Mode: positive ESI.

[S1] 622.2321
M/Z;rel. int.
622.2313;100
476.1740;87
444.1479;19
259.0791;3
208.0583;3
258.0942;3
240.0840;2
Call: C24H41NNaO16+; most likely C24H41NO16 as [M+Na]+. No structure assigned. Class: Organooxygen compounds. (p = 0.97). Retention time: 1.9 min.

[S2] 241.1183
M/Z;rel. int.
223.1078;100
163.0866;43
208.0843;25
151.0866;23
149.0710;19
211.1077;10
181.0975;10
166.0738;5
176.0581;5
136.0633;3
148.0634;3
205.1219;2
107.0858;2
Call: Peaks explained: 223.1078 C11H15N2O3+, 163.0866 C9H11N2O+. C11H17N2O4+; most likely C11H16N2O4 as [M+H]+. No structure assigned. (p = 0.99). Retention time: 2.0 min.

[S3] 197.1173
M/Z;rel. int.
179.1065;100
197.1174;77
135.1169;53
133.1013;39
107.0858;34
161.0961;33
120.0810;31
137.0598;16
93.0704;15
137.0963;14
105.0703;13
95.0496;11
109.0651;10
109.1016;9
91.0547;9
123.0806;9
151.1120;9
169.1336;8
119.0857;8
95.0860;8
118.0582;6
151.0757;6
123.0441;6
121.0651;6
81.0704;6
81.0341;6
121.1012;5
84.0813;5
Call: Tentative: Loliolide (C11H16O3, [M+H]+), CC1(C)CC(O)CC2(C)OC(=O)C=C12, or a close isomer. Compound class: Benzofurans. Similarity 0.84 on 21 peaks. Retention time: 2.0 min.

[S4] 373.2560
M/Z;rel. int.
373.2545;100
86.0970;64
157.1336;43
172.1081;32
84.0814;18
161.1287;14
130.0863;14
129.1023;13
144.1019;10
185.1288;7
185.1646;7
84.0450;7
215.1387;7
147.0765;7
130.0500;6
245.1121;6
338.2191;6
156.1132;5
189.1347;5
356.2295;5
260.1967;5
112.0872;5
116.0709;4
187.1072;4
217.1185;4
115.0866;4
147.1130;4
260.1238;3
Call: C16H33N6O4+; most likely C16H32N6O4 as [M+H]+. No structure assigned. Class: Polypeptides. (p = 0.95). Retention time: 2.0 min.

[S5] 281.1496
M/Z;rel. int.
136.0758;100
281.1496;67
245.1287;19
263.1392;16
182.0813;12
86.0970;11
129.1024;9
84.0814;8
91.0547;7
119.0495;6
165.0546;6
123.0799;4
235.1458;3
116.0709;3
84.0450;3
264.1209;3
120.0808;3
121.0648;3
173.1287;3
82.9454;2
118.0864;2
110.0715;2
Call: Assigned ions: 263.1392 C14H19N2O3+, 245.1287 C14H17N2O2+, 182.0813 C9H12NO3+, 136.0758 C8H10NO+, 129.1024 C6H13N2O+, 86.0970 C5H12N+. C14H21N2O4+; most likely C14H20N2O4 as [M+H]+. No structure assigned. Class: Carboxylic acids and derivatives. (p = 0.97). Retention time: 2.1 min.

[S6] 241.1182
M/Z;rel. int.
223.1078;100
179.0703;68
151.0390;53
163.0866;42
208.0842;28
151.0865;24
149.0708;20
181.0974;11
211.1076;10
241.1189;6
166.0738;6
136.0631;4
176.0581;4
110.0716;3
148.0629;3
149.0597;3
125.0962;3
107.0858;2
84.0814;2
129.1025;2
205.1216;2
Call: Assigned ions: 223.1078 C11H15N2O3+, 179.0703 C10H11O3+. C11H17N2O4+; most likely C11H16N2O4 as [M+H]+. No structure assigned. (p = 0.95). Retention time: 2.1 min.

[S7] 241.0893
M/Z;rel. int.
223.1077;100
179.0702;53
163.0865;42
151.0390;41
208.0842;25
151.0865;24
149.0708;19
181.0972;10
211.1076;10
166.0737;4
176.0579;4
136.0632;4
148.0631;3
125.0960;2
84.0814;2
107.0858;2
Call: No annotation. Retention time: 2.1 min.

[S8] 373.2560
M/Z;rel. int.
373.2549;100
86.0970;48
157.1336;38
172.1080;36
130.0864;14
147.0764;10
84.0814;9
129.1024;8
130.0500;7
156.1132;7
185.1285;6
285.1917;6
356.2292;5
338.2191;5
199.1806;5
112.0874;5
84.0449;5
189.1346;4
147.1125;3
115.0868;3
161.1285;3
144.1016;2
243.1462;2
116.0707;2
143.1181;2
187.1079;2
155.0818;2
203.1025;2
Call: Main product ions: 172.1080 C7H14N3O2+, 157.1336 C8H17N2O+, 130.0864 C6H12NO2+, 86.0970 C5H12N+. C16H33N6O4+; most likely C16H32N6O4 as [M+H]+. No structure assigned. Class: Polypeptides. (p = 0.94). Retention time: 2.1 min.

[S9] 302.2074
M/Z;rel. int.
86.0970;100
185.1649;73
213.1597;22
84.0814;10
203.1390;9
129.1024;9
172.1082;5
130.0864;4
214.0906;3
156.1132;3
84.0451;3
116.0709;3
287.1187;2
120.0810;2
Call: Main product ions: 185.1649 C10H21N2O+, 86.0970 C5H12N+. C14H28N3O4+; most likely C14H27N3O4 as [M+H]+. No structure assigned. (p = 0.99). Retention time: 2.1 min.
Chance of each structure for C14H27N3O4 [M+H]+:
  Ile-Val-Ala, CCC(C)C(N)C(=O)NC(C(=O)NC(C)C(=O)O)C(C)C 6%
  Leu-Val-Ala, CC(C)CC(N)C(=O)NC(C(=O)NC(C)C(=O)O)C(C)C 4%
  not listed 90%

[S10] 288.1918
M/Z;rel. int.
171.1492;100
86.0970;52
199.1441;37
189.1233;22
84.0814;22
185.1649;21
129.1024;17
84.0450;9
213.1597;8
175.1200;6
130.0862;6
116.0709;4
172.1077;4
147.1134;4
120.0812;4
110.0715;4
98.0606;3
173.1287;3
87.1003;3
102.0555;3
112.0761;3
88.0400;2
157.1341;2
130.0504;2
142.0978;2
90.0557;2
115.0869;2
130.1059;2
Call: C13H26N3O4+; most likely C13H25N3O4 as [M+H]+. No structure assigned. Class: Polypeptides. (p = 0.97). Retention time: 2.2 min.

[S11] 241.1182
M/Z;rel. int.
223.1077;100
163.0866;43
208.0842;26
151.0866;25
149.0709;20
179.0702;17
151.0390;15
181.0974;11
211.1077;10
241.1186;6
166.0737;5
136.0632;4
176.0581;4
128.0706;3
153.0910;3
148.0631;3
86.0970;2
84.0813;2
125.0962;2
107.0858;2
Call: C11H17N2O4+; most likely C11H16N2O4 as [M+H]+. No structure assigned. Class: Benzene and substituted derivatives. (p = 0.98). Retention time: 2.2 min.

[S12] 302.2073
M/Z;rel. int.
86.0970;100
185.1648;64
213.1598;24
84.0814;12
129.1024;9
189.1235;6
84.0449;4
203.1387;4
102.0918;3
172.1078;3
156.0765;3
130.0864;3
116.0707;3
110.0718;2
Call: C14H28N3O4+; most likely C14H27N3O4 as [M+H]+. No structure assigned. (p = 0.98). Retention time: 2.2 min.

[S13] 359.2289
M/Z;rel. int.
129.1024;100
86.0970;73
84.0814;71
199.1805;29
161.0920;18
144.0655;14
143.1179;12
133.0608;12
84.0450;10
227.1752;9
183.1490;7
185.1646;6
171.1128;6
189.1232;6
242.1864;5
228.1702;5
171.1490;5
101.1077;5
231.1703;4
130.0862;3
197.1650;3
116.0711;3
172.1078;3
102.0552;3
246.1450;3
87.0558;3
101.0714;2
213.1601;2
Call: C16H31N4O5+; most likely C16H30N4O5 as [M+H]+. No structure assigned. Class: Polypeptides. (p = 0.94). Retention time: 2.3 min.

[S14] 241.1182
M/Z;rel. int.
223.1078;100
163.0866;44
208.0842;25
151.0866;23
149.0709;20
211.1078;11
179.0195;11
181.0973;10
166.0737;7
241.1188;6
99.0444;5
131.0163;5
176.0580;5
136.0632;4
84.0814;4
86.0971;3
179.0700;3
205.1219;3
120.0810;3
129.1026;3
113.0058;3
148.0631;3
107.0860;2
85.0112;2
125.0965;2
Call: Main product ions: 223.1078 C11H15N2O3+, 163.0866 C9H11N2O+, 151.0866 C8H11N2O+. C11H17N2O4+; most likely C11H16N2O4 as [M+H]+. No structure assigned. Class: Benzene and substituted derivatives. (p = 0.98). Retention time: 2.3 min.

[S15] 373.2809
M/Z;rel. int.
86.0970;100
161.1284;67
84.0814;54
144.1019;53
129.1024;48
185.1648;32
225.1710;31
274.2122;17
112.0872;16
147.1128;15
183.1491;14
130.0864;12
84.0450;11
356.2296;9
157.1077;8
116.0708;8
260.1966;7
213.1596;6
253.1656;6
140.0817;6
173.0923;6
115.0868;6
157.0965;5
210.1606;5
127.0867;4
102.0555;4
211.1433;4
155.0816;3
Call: C18H37N4O4+; most likely C18H36N4O4 as [M+H]+. No structure assigned. Class: Polypeptides. (p = 0.97). Retention time: 2.3 min.

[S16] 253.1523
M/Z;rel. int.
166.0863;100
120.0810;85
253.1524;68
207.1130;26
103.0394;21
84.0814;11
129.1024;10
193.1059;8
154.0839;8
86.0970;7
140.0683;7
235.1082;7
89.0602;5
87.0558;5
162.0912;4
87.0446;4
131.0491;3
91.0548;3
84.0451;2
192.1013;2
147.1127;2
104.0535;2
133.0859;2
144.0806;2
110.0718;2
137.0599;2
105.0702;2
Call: Main product ions: 166.0863 C9H12NO2+, 120.0810 C8H10N+, 103.0394 C4H7O3+, 84.0814 C5H10N+. C11H22N2NaO3+; most likely C11H22N2O3 as [M+Na]+. No structure assigned. Class: Carboxylic acids and derivatives. (p = 0.96). Retention time: 2.3 min.

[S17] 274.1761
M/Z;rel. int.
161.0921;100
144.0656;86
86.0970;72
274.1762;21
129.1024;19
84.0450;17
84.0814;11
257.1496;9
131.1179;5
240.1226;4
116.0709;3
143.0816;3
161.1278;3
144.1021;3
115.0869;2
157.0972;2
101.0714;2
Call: Main product ions: 161.0921 C6H13N2O3+, 144.0656 C6H10NO3+, 129.1024 C6H13N2O+, 86.0970 C5H12N+, 84.0814 C5H10N+, 84.0450 C4H6NO+. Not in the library, but it fragments like isoleucyl-lysine (CCC(C)C(N)C(=O)NC(CCCCN)C(=O)O) offset by +13.9793 = +O -H2. Formula C12H23N3O4, [M+H]+. The scaffold is a hypothesis. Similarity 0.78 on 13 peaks. Retention time: 2.3 min.

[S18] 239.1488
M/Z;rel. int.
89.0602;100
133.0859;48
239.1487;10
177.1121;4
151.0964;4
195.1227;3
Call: Composition C10H23O6+; not identified further. May be an in-source fragment. (p = 1.00). Retention time: 2.4 min.

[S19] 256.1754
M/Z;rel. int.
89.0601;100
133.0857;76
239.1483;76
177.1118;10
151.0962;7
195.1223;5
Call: [M+NH4]+ of C10H22O6: pentaethylene glycol, OCCOCCOCCOCCOCCO. Class: Organooxygen compounds. (p = 0.91). Retention time: 2.4 min.
Chance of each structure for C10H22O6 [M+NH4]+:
  pentaethylene glycol, OCCOCCOCCOCCOCCO 91%
  not listed 9%

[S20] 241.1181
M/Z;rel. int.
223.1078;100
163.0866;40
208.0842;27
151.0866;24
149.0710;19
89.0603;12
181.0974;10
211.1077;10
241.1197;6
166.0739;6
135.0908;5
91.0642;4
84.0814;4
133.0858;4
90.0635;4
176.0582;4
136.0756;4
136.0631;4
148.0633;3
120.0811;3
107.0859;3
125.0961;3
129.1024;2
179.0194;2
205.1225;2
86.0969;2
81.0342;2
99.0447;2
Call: C11H17N2O4+; most likely C11H16N2O4 as [M+H]+. No structure assigned. Class: Benzene and substituted derivatives. (p = 0.97). Retention time: 2.4 min.

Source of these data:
Source given for the study: environmental samples
MS platform: Q Exactive
Extract: PPL solid-phase extraction
Material: seawater dissolved organic matter
Project: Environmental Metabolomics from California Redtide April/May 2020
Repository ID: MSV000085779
